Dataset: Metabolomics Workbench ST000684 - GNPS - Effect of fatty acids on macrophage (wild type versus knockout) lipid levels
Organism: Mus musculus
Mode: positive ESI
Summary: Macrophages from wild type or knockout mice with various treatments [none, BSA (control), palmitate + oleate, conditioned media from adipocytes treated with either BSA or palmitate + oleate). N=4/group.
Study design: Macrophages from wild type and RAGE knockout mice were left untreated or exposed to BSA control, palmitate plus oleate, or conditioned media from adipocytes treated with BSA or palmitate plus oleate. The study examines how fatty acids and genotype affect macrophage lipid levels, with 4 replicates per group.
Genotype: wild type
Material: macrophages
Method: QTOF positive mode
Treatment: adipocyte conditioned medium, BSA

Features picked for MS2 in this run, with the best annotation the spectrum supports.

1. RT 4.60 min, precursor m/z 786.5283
311.258 100 C19H35O3+
361.275 73 C23H37O3+
597.491 4 C39H65O4+ loss of C3H12NO6P
751.493 12 C42H72O9P+ loss of H2O + NH3
769.503 37 C42H74O10P+ loss of NH3
786.532 41 precursor
Ion C42H77NO10P+, likely [M+NH4]+ of C42H73O10P; structure open. Likely class: Glycerophospholipids. (p = 0.97)

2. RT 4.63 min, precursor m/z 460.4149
95.086 12 C7H11+
107.086 11 C8H11+
109.101 13 C8H13+
119.085 10 C9H11+
121.101 18 C9H13+
123.116 11 C9H15+
133.100 11 C10H13+
135.116 36 C10H15+
147.116 11 C11H15+
149.132 16 C11H17+
161.131 11
175.147 11 C13H19+
189.164 13 C14H21+
191.179 36 C14H23+
217.194 11 C16H25+
407.369 11 C30H47+ loss of 2 H2O + NH3
425.377 49 C30H49O+ loss of H2O + NH3
460.415 100 precursor
Ion C30H54NO2+, likely [M+NH4]+ of C30H50O2; structure open. Likely class: Prenol lipids. (p = 0.97).
Chance of each structure for C30H50O2 [M+NH4]+: diepoxysqualene, CC(=CCCC=C(C)CCC=C(C)CCC1OC1(C)C)CCC=C(C)CCC1OC1(C)C: 21%; CC(=CCCC=C(C)CCC1OC1(C)C)CCC=C(C)CCC=C(C)CCC1OC1(C)C: 4%; Lup-20(29)-ene-2alpha,3beta-diol, C=C(C)C1CCC2(C)CCC3(C)C(CCC4C5(C)CC(O)C(O)C(C)(C)C5CCC43C)C12: 3%; not listed: 72%

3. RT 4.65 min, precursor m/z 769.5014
59.062 2
184.078 2
269.224 4 C20H29+
287.234 3
311.258 86 C19H35O3+
313.274 3
359.259 2
361.274 47 C23H37O3+
432.225 3
457.230 3
458.240 3
597.513 5
654.572 5
711.501 2
734.453 2
751.509 10
752.584 2
769.503 100 precursor
Ion C42H74O10P+, likely [M+H]+ of C42H73O10P; structure open. Likely class: Glycerophospholipids. (p = 0.96)

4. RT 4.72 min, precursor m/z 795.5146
184.073 2
311.258 64 C19H35O3+
337.275 8 C21H37O3+
361.272 6 C23H37O3+
387.291 51 C25H39O3+
405.334 2
413.271 4
517.474 44
612.499 3
623.496 5
654.557 2
722.587 2
736.425 2
737.503 27
777.516 6
777.577 2
778.633 2
795.523 100 precursor
Ion C44H76O10P+, likely [M+H]+ of C44H75O10P; structure open. Likely class: Glycerophospholipids. (p = 0.95)

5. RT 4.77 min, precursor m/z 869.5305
385.274 60 C25H37O3+
387.288 99 C25H39O3+
517.488 3
684.618 4
686.509 4
697.525 5
809.471 7 C47H70O9P+ loss of C3H8O
810.507 3
811.595 2
833.514 6 C50H74O8P+ loss of 2 H2O
851.519 3
851.550 4
869.542 100 precursor
Ion formula probably C50H78O10P+.

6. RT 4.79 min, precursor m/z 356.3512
69.072 1
88.114 1
100.112 4 C6H14N+
118.123 1 C6H16NO+
249.190 1
283.263 25 C18H35O2+ loss of C4H11N
304.311 1
321.245 1
321.270 1
321.319 1
322.314 1
322.327 1
338.341 12 C22H44NO+ loss of H2O
339.192 1
339.247 1
339.341 15
356.351 100 precursor
The ion is C22H46NO2+. (p = 0.99).
Chance of each structure for C22H45NO2 [M+H]+: 2-(diethylamino)ethyl hexadecanoate, CCCCCCCCCCCCCCCC(=O)OCCN(CC)CC: 10%; not listed: 90%

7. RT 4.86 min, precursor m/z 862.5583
359.259 5 C23H35O3+
361.274 79 C23H37O3+
363.290 10 C23H39O3+
385.275 8 C25H37O3+
387.290 100 C25H39O3+
389.308 7
673.519 5
827.524 13 C48H76O9P+ loss of H2O + NH3
845.535 49 C48H78O10P+ loss of NH3
862.563 60 precursor
Ion C48H81NO10P+, likely [M+NH4]+ of C48H77O10P; structure open. Likely class: Glycerophospholipids. (p = 0.98)

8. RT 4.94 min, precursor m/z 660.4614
102.128 3
382.359 4
519.442 100 C33H59O4+ loss of C2H8NO4P
519.477 8 C34H63O3+ loss of CH4NO5P
600.469 2
625.489 4
643.465 3
643.536 3
660.467 76 precursor
[M+H]+ of PE 30:2, C35H66NO8P (rule-based lipid annotation).
